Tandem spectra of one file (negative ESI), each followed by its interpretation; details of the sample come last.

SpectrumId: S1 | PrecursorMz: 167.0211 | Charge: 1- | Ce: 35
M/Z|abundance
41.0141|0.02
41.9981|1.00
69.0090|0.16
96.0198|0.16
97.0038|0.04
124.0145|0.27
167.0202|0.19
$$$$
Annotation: Fragment formulas: 124.0145 C4H2N3O2-, 41.9981 CNO-. C5H4N4O3, seen as [M-H]-. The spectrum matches Uric acid, Oc1nc(O)c2nc(O)[nH]c2n1 (MSI level 2). Compound class: Imidazopyrimidines. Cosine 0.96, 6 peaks. RT = 1.5 min

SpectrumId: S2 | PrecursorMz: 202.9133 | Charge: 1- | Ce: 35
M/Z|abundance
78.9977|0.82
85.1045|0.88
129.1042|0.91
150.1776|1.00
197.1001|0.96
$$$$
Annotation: Not annotated. RT = 4.4 min

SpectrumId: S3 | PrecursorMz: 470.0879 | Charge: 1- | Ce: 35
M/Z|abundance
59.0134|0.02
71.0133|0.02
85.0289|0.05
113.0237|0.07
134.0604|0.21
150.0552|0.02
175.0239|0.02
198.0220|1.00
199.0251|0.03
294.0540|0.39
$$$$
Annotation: Fragments: 294.0540 C12H12N3O4S-, 198.0220 C8H8NO3S-, 134.0604 C8H8NO-, 113.0237 C5H5O3-, 85.0289 C4H5O2-. Ion C18H20N3O10S-, likely [M-H]- of C18H21N3O10S; structure open. Class: Organooxygen compounds. RT = 6.8 min.
Candidates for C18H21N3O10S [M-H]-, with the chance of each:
- CC(=O)Nc1ccc(S(=O)(=O)N(c2cc(C)on2)C2OC(C(=O)O)C(O)C(O)C2O)cc1 (in silico) 0.12
- something else 0.88

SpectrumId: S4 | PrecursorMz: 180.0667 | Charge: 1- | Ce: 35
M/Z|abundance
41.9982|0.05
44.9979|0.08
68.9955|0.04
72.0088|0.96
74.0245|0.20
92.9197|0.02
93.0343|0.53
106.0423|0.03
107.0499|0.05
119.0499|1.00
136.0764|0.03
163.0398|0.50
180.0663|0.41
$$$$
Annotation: Peaks explained: 119.0499 C8H7O-, 72.0088 C2H2NO2-. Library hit: Tyrosine; C9H11NO3; [M-H]-; NC(Cc1ccc(O)cc1)C(=O)O. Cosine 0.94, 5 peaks. RT = 1.7 min

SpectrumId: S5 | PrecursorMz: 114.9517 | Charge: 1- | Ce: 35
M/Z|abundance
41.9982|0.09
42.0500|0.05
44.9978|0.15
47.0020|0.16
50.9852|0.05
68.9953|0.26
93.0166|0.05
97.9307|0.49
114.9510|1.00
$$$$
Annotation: No annotation. RT = 3.0 min

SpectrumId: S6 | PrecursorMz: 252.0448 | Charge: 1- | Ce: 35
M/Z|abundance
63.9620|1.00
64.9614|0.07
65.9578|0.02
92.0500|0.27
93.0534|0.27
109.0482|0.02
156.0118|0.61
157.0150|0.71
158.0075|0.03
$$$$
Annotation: Peaks explained: 156.0118 C6H6NO2S-, 92.0500 C6H6N-. Ion C10H10N3O3S-, likely [M-H]- of C10H11N3O3S; structure open. Class: Benzene and substituted derivatives. RT = 7.2 min

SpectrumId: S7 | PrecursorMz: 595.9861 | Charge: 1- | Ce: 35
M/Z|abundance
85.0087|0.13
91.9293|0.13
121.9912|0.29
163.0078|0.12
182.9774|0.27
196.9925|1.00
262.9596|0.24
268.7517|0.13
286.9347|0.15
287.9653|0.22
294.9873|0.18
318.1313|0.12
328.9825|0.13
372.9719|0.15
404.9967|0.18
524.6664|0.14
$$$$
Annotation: No annotation. RT = 6.3 min

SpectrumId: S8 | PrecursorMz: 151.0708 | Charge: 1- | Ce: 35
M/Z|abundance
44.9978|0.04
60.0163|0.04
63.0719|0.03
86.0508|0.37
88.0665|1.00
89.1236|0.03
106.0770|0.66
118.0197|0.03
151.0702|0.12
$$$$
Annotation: No confident match or formula. RT = 4.2 min

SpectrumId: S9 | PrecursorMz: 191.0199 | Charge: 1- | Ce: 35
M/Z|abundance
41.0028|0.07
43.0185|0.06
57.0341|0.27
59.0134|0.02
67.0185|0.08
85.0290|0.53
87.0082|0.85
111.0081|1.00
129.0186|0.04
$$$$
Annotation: Fragment formulas: 111.0081 C5H3O3-, 87.0082 C3H3O3-. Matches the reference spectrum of Citric acid. Formula C6H8O7, ion [M-H]-, structure O=C(O)CC(O)(CC(=O)O)C(=O)O. RT = 1.7 min

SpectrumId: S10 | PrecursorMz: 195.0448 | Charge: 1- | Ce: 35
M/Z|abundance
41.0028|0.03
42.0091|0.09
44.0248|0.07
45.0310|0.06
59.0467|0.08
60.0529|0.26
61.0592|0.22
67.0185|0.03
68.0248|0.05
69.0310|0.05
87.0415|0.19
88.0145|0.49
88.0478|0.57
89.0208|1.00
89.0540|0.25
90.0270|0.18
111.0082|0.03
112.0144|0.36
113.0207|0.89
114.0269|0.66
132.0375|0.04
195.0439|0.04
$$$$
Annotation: Not annotated. RT = 1.6 min

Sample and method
Organism or sample type: Homo sapiens
Acquired on: Thermo Orbitrap Fusion Lumos Tribrid
Run details: method: reversed-phase negative; treatment: CD19 CAR T cell therapy; clinical group: leukemia, long-term responder to CD19 CAR T therapy; time: day 28 after CAR T infusion; material: bone marrow serum; outcome: Long-term responders
Project: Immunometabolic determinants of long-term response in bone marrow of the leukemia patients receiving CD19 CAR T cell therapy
